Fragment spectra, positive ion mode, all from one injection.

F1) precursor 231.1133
115.0542 4
116.0705 9
118.0637 5
130.0651 19 C9H8N+ indolylmethyl (quinolinium)
143.0735 37 C10H9N+•
144.0805 21 C10H10N+ loss of C3H5NO2
146.0614 8
154.0668 9
155.0686 6
156.0812 13 C11H10N+ loss of C2H5NO2
157.0876 14 C11H11N+•
158.0968 100 C11H12N+ loss of C2H3NO2
159.0999 7
167.0716 5
168.0816 29 C12H10N+ loss of CH5NO2
ID: [M+H]+, C13H14N2O2, CC1NC(C(=O)O)Cc2c1[nH]c1ccccc21, Tetrahydroharman-3-carboxylic acid [level 2]. Retention time: 1.7 min.

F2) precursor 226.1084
70.0638 13
82.0639 7
84.0795 14
86.0953 8 C5H12N+ loss of C6H4O4
103.0525 5
110.0599 4 C6H8NO+ loss of C5H8O3
116.0713 10 C5H10NO2+ loss of C6H6O2
120.0801 14
121.0282 73 C7H5O2+ loss of C4H11NO2
121.0839 6
122.0317 5
126.0545 100 C6H8NO2+ loss of C5H8O2
127.0388 35 C6H7O3+ loss of C5H9NO
130.0642 4 C9H8N+ loss of C2H8O4
132.0796 4 C9H10N+ loss of C2H6O4
136.0757 6 C8H10NO+ loss of C3H6O3
138.0900 7
152.0696 5 C8H10NO2+ loss of C3H6O2
162.0561 4
164.0702 6 C9H10NO2+ loss of C2H6O2
165.0549 47 C9H9O3+ loss of C2H7NO
166.0563 7
180.1059 5
208.0968 12 C11H14NO3+ loss of H2O
226.1083 57 C11H16NO4+ precursor
ID: Likely formula C11H15NO4 ([M+H]+, ion C11H16NO4+). Confidence 0.90. Retention time: 0.6 min.

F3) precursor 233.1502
69.0690 8 C5H9+ loss of C5H12N2O4
74.0592 34 C3H8NO+ loss of C7H13NO3
84.0807 12 C5H10N+ loss of C5H11NO4
86.0958 100 C5H12N+ loss of C5H9NO4
87.0978 8
95.0588 4
103.0541 4 C8H7+ loss of C2H14N2O4
120.0803 20
129.1026 5 C6H13N2O+ loss of C4H8O3
132.1016 15 C6H14NO2+ loss of C4H7NO2
146.0271 5
187.1432 5 C9H19N2O2+ loss of CH2O2
ID: Likely formula C10H20N2O4 ([M+H]+, ion C10H21N2O4+). Confidence 0.96. Retention time: 0.6 min.
Chance of each structure for C10H20N2O4 [M+H]+: Thr-Ile, CCC(C)C(NC(=O)C(N)C(C)O)C(=O)O, p=0.18; Threonylleucine, CC(C)CC(NC(=O)C(N)C(C)O)C(=O)O, p=0.06; something else, p=0.76

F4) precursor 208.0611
116.0493 18 C8H6N+ loss of C2H4O4
134.0602 18 C8H8NO+ loss of C2H2O3
144.0446 34 C9H6NO+ loss of CH2O2 + H2O
148.0395 10 C8H6NO2+ loss of C2H4O2
162.0554 100 C9H8NO2+ loss of CH2O2
163.0588 8
ID: Likely formula C10H9NO4 ([M+H]+, ion C10H10NO4+). Likely class: Indoles and derivatives. Confidence 1.00. Retention time: 1.4 min.
Chance of each structure for C10H9NO4 [M+H]+: 2-(7-hydroxy-2-oxo-1,3-dihydroindol-3-yl)acetic acid, O=C(O)CC1C(=O)Nc2c(O)cccc21, p=0.14; 2-(6-hydroxy-2-oxo-1,3-dihydroindol-3-yl)acetic acid, O=C(O)CC1C(=O)Nc2cc(O)ccc21, p=0.05; 2-(5-hydroxy-2-oxo-1,3-dihydroindol-3-yl)acetic acid, O=C(O)CC1C(=O)Nc2ccc(O)cc21 (in silico), p=0.03; something else, p=0.78

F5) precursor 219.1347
60.0441 14 C2H6NO+ loss of C7H13NO3
70.0286 7 C3H4NO+ loss of C6H15NO3
72.0803 38 C4H10N+ loss of C5H9NO4
84.0795 13
85.0635 11
86.0961 100 C5H12N+ loss of C4H7NO4
90.0538 10 C3H8NO2+ loss of C6H11NO2
91.0527 5
95.0470 8
96.0529 5
98.0235 21 C4H4NO2+ loss of C5H15NO2
103.0544 9 C8H7+ loss of CH12N2O4
110.0698 8
114.0554 6 C5H8NO2+ loss of C4H11NO2
116.0702 8 C5H10NO2+ loss of C4H9NO2
120.0805 14
124.0746 24 C7H10NO+ loss of C2H9NO3
125.0242 5
130.0647 7 C9H8N+ loss of H11NO4
131.0701 5 C6H11O3+ loss of C3H8N2O
132.0433 8
132.1015 37 C6H14NO2+ loss of C3H5NO2
136.0756 11 C8H10NO+ loss of CH9NO3
142.0874 8
144.0794 5
146.0814 7 C6H12NO3+ loss of C3H7NO
146.0972 9
148.0622 39
151.0616 9
156.0864 5
158.0611 6
159.0674 5
160.0658 9
162.0866 8
173.1288 12 C8H17N2O2+ loss of CH2O2
174.0962 5
ID: Likely formula C9H18N2O4 ([M+H]+, ion C9H19N2O4+). Likely class: Carboxylic acids and derivatives. Confidence 0.98. Retention time: 0.5 min.
Chance of each structure for C9H18N2O4 [M+H]+: Serylleucine, CC(C)CC(NC(=O)C(N)CO)C(=O)O, p=0.18; Ser-Ile, CCC(C)C(NC(=O)C(N)CO)C(=O)O, p=0.09; Leu-Ser, CC(C)CC(N)C(=O)NC(CO)C(=O)O, p=0.03; something else, p=0.70

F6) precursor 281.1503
70.0631 5
84.0791 6
91.0534 14 C7H7+ loss of C7H14N2O4
110.0723 8
116.0708 8 C5H10NO2+ loss of C9H11NO2
119.0493 23 C8H7O+ loss of C6H14N2O3
120.0802 16
123.0783 12
129.1028 5
136.0755 100 C8H10NO+ loss of C6H11NO3
137.0771 9
ID: Formula C14H20N2O4, ion [M+H]+. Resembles Tyrosyl-Valine (CC(C)C(NC(=O)C(N)Cc1ccc(O)cc1)C(=O)O) but not peak for peak; possibly an isomer. Retention time: 0.5 min.

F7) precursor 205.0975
91.0539 9 C7H7+ loss of C4H6N2O2
115.0536 20 C9H7+ loss of C2H6N2O2
116.0572 4
117.0586 15
118.0646 100 C8H8N+ (piece *c1c[nH]c2ccccc12)
119.0676 7
130.0651 21 C9H8N+ indolylmethyl (quinolinium)
132.0806 31 C9H10N+ (piece *Cc1c[nH]c2ccccc12)
142.0652 27 C10H8N+ loss of CH5NO2
143.0729 57 C10H9N+•
144.0450 4
144.0807 42 C10H10N+ loss of CH3NO2
145.0837 5
146.0602 91 C9H8NO+ loss of C2H5NO
147.0631 6
155.0604 4
159.0919 14 C10H11N2+ tryptophan immonium
162.0553 5
170.0605 16 C11H8NO+ loss of H2O + NH3
188.0710 14 C11H10NO2+ loss of NH3
ID: Putatively Tryptophan (C11H12N2O2, [M+H]+): NC(Cc1c[nH]c2ccccc12)C(=O)O. Retention time: 0.7 min.

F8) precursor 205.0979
92.0489 4
116.0500 14
117.0557 4
118.0651 12 C8H8N+ loss of C3H5NO2
134.0602 20 C8H8NO+ loss of C3H5NO
143.0722 4
144.0446 30 C9H6NO+ loss of C2H7NO
144.0809 8 C10H10N+ loss of CH3NO2
146.0605 13
148.0390 7 C8H6NO2+ loss of C3H7N
162.0552 100 C9H8NO2+ loss of C2H5N
ID: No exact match. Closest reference: Batoprazine, O=c1ccc2cccc(N3CCNCC3)c2o1 ([M+H]+ 231.1128), shifted by -26.0157 (-C2H2). Ion C11H13N2O2+, neutral C11H12N2O2. Treat the relationship as a lead only. Retention time: 1.5 min.

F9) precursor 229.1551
69.0690 7 C5H9+ loss of C6H12N2O3
70.0650 22 C4H8N+ loss of C7H13NO3
72.0801 6 C4H10N+ loss of C7H11NO3
74.0598 9 C3H8NO+ loss of C8H13NO2
84.0796 26
86.0960 100 C5H12N+ loss of C6H9NO3
95.0592 6
110.0719 5
116.0695 16 C5H10NO2+ loss of C6H11NO
126.0540 9 C6H8NO2+ loss of C5H13NO
129.1009 10
130.0868 7 C6H12NO2+ loss of C5H9NO
132.1011 4 C6H14NO2+ loss of C5H7NO
136.0744 5
184.0440 6
200.0677 6
215.0956 6
227.1097 4
ID: Likely formula C11H20N2O3 ([M+H]+, ion C11H21N2O3+). Confidence 0.90. Retention time: 0.6 min.
Chance of each structure for C11H20N2O3 [M+H]+: Leucylproline, CC(C)CC(N)C(=O)N1CCCC1C(=O)O, p=0.08; H-Ile-Pro-OH, CCC(C)C(N)C(=O)N1CCCC1C(=O)O, p=0.04; something else, p=0.88

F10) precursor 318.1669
72.0806 12 C4H10N+
84.0440 10 C4H6NO+
84.0795 12
86.0959 100 C5H12N+
87.0974 9
102.0539 12 C4H8NO2+
110.0712 9 C5H8N3+
116.0701 11 C5H10NO2+
118.0846 5
120.0796 10
126.0915 6 C7H12NO+ loss of C6H12N2O5
128.1067 11 C7H14NO+ loss of C6H10N2O5
129.1019 8 C6H13N2O+ loss of C7H11NO5
130.0500 11 C5H8NO3+ loss of C8H16N2O3
130.0880 9
132.1015 18 C6H14NO2+ loss of C7H10N2O4
136.0760 7 C8H10NO+ loss of C5H14N2O5
141.1013 9 C7H13N2O+ loss of C6H11NO5
143.1179 60 C7H15N2O+ loss of C6H9NO5
144.1029 7 C7H14NO2+ loss of C6H10N2O4
148.0607 9 C5H10NO4+ loss of C8H14N2O2
155.1188 15 C8H15N2O+ loss of C5H9NO5
157.1333 13 C8H17N2O+ loss of C5H7NO5
158.0927 6 C6H12N3O2+ loss of C7H12O4
166.0870 9 C9H12NO2+ loss of C4H12N2O4
171.1141 8
173.0932 8 C7H13N2O3+ loss of C6H11NO3
173.1289 49 C8H17N2O2+ loss of C5H7NO4
183.1125 8 C9H15N2O2+ loss of C4H9NO4
189.1247 5
196.1461 5
197.1299 9
200.1402 7 C9H18N3O2+ loss of C4H6O4
201.1235 7 C9H17N2O3+ loss of C4H7NO3
215.1398 12 C10H19N2O3+ loss of C3H5NO3
217.1186 5 C9H17N2O4+ loss of C4H7NO2
ID: Likely formula C13H23N3O6 ([M+H]+, ion C13H24N3O6+). Confidence 0.98. Retention time: 0.5 min.

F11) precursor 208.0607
106.0636 5
116.0500 18 C8H6N+ loss of C2H4O4
123.0447 5 C7H7O2+ loss of C3H3NO2
134.0595 17 C8H8NO+ loss of C2H2O3
144.0458 23
148.0392 5 C8H6NO2+ loss of C2H4O2
162.0552 100 C9H8NO2+ loss of CH2O2
163.0580 4
ID: Likely formula C10H9NO4 ([M+H]+, ion C10H10NO4+). Confidence 0.99. Retention time: 2.0 min.
Chance of each structure for C10H9NO4 [M+H]+: 2-(7-hydroxy-2-oxo-1,3-dihydroindol-3-yl)acetic acid, O=C(O)CC1C(=O)Nc2c(O)cccc21, p=0.14; 2-(6-hydroxy-2-oxo-1,3-dihydroindol-3-yl)acetic acid, O=C(O)CC1C(=O)Nc2cc(O)ccc21, p=0.05; 2-(5-hydroxy-2-oxo-1,3-dihydroindol-3-yl)acetic acid, O=C(O)CC1C(=O)Nc2ccc(O)cc21 (in silico), p=0.03; something else, p=0.78

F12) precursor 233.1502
69.0690 5 C5H9+ loss of C5H12N2O4
74.0591 41 C3H8NO+ loss of C7H13NO3
84.0444 7 C4H6NO+ loss of C6H15NO3
84.0809 16 C5H10N+ loss of C5H11NO4
86.0956 100 C5H12N+ loss of C5H9NO4
87.0996 5
91.0533 4 C7H7+ loss of C3H14N2O4
100.0213 4
120.0805 13
130.0858 7 C6H12NO2+ loss of C4H9NO2
132.1015 17 C6H14NO2+ loss of C4H7NO2
146.0285 4
162.0694 5
190.0619 4
ID: Likely formula C10H20N2O4 ([M+H]+, ion C10H21N2O4+). Confidence 0.96. Retention time: 0.6 min.
Chance of each structure for C10H20N2O4 [M+H]+: Thr-Ile, CCC(C)C(NC(=O)C(N)C(C)O)C(=O)O, p=0.18; Threonylleucine, CC(C)CC(NC(=O)C(N)C(C)O)C(=O)O, p=0.06; something else, p=0.76

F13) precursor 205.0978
91.0532 10 C7H7+ loss of C4H6N2O2
115.0523 17
116.0591 5
117.0572 18 C8H7N+•
118.0648 98 C8H8N+ (piece *c1c[nH]c2ccccc12)
123.0436 6
128.0517 4
130.0644 15 C9H8N+ indolylmethyl (quinolinium)
131.0696 4
132.0809 39 C9H10N+ (piece *Cc1c[nH]c2ccccc12)
142.0653 22 C10H8N+ loss of CH5NO2
143.0726 54 C10H9N+•
144.0809 60 C10H10N+ loss of CH3NO2
145.0844 11
146.0599 100 C9H8NO+ loss of C2H5NO
147.0634 5
155.0593 4
159.0914 14 C10H11N2+ tryptophan immonium
170.0600 20 C11H8NO+ loss of H2O + NH3
188.0714 16 C11H10NO2+ loss of NH3
189.0718 4
ID: C11H12N2O2, seen as [M+H]+. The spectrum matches Tryptophan, NC(Cc1c[nH]c2ccccc12)C(=O)O (MSI level 2). Retention time: 1.4 min.

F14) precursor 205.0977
91.0532 8 C7H7+ loss of C4H6N2O2
115.0539 25 C9H7+ loss of C2H6N2O2
117.0578 14 C8H7N+•
118.0646 100 C8H8N+ (piece *c1c[nH]c2ccccc12)
119.0674 6
130.0647 21 C9H8N+ indolylmethyl (quinolinium)
132.0806 32 C9H10N+ (piece *Cc1c[nH]c2ccccc12)
142.0653 25 C10H8N+ loss of CH5NO2
143.0726 51 C10H9N+•
144.0801 44 C10H10N+ loss of CH3NO2
146.0600 82 C9H8NO+ loss of C2H5NO
147.0633 6
155.0605 6
159.0916 15 C10H11N2+ tryptophan immonium
170.0604 18 C11H8NO+ loss of H2O + NH3
188.0710 11 C11H10NO2+ loss of NH3
ID: C11H12N2O2, seen as [M+H]+. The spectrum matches Tryptophan, NC(Cc1c[nH]c2ccccc12)C(=O)O (MSI level 2). Retention time: 0.8 min.

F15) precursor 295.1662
84.0450 7 C4H6NO+
84.0804 10 C5H10N+
86.0953 12 C5H12N+
91.0537 21 C7H7+
110.0701 8
118.0669 7
119.0491 26 C8H7O+ loss of C7H16N2O3
120.0800 34
121.0620 4
121.0826 5
129.1030 6 C6H13N2O+ loss of C9H10O3
136.0758 100 C8H10NO+ loss of C7H13NO3
137.0788 11
139.0388 5
149.1060 8
166.0877 8
191.1186 13
192.1205 7
195.1112 6
260.1029 10
ID: C15H22N2O4, [M+H]+: H-Tyr-Leu-OH or an isomer (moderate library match). CC(C)CC(NC(=O)C(N)Cc1ccc(O)cc1)C(=O)O Ambiguous: H-Tyr-Ile-OH (CCC(C)C(NC(=O)C(N)Cc1ccc(O)cc1)C(=O)O) fits too. Retention time: 1.5 min.

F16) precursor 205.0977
91.0535 10 C7H7+ loss of C4H6N2O2
115.0537 23 C9H7+ loss of C2H6N2O2
116.0582 4
117.0579 15 C8H7N+•
118.0648 100 C8H8N+ (piece *c1c[nH]c2ccccc12)
119.0682 8
130.0647 20 C9H8N+ indolylmethyl (quinolinium)
132.0807 30 C9H10N+ (piece *Cc1c[nH]c2ccccc12)
142.0651 29 C10H8N+ loss of CH5NO2
143.0727 59 C10H9N+•
144.0806 46 C10H10N+ loss of CH3NO2
146.0601 92 C9H8NO+ loss of C2H5NO
147.0629 7
159.0921 17 C10H11N2+ tryptophan immonium
170.0598 17 C11H8NO+ loss of H2O + NH3
188.0714 12 C11H10NO2+ loss of NH3
ID: [M+H]+ of Tryptophan (C11H12N2O2); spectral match. NC(Cc1c[nH]c2ccccc12)C(=O)O. Retention time: 0.8 min.

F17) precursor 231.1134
72.0799 5
84.0803 5
86.0961 6
117.0587 4
118.0640 6 C8H8N+ loss of C5H7NO2
130.0651 20 C9H8N+ indolylmethyl (quinolinium)
131.0713 5
143.0734 51 C10H9N+•
144.0793 16
146.0607 7 C9H8NO+ loss of C4H7NO
154.0654 12 C11H8N+ loss of C2H7NO2
155.0704 4
156.0815 14 C11H10N+ loss of C2H5NO2
157.0900 11
158.0966 100 C11H12N+ loss of C2H3NO2
159.0979 6
168.0808 24 C12H10N+ loss of CH5NO2
169.0860 9
196.0755 7 C13H10NO+ loss of H2O + NH3
214.0864 6 C13H12NO2+ loss of NH3
ID: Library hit: Tetrahydroharman-3-carboxylic acid; C13H14N2O2; [M+H]+; CC1NC(C(=O)O)Cc2c1[nH]c1ccccc21. Retention time: 1.8 min.

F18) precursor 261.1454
84.0437 100 C4H6NO+ loss of C7H15NO4
84.0802 6 C5H10N+ loss of C6H11NO5
86.0959 57 C5H12N+ loss of C6H9NO5
102.0540 16 C4H8NO2+ loss of C7H13NO3
120.0806 5
122.0703 4
129.0655 12 C5H9N2O2+ loss of C6H12O3
132.1023 23 C6H14NO2+ loss of C5H7NO3
197.1294 30 C10H17N2O2+ loss of CH2O2 + H2O
242.1502 6
ID: Likely formula C11H20N2O5 ([M+H]+, ion C11H21N2O5+). Confidence 0.97. Retention time: 0.6 min.
Chance of each structure for C11H20N2O5 [M+H]+: glutamylisoleucine, CCC(C)C(NC(=O)C(N)CCC(=O)O)C(=O)O, p=0.43; Glu-Leu, CC(C)CC(NC(=O)C(N)CCC(=O)O)C(=O)O, p=0.03; gamma-Glu-Ile, CCC(C)C(NC(=O)CCC(N)C(=O)O)C(=O)O, p=0.03; something else, p=0.51

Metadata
Organism or sample type: Homo sapiens
Acquired on: maXis
Study design: NIST research grade test materials of homogenized human fecal material from vegan and omnivore donors, in lyophilized and aqueous forms, were analysed by LC-MS in positive mode. Each sample was run in triplicate injections alongside blanks and pooled QC mixes.
Preparation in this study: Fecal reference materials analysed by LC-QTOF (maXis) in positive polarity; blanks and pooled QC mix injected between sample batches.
Material: homogenized human fecal material
Method: positive polarity, maXis Q-TOF
Data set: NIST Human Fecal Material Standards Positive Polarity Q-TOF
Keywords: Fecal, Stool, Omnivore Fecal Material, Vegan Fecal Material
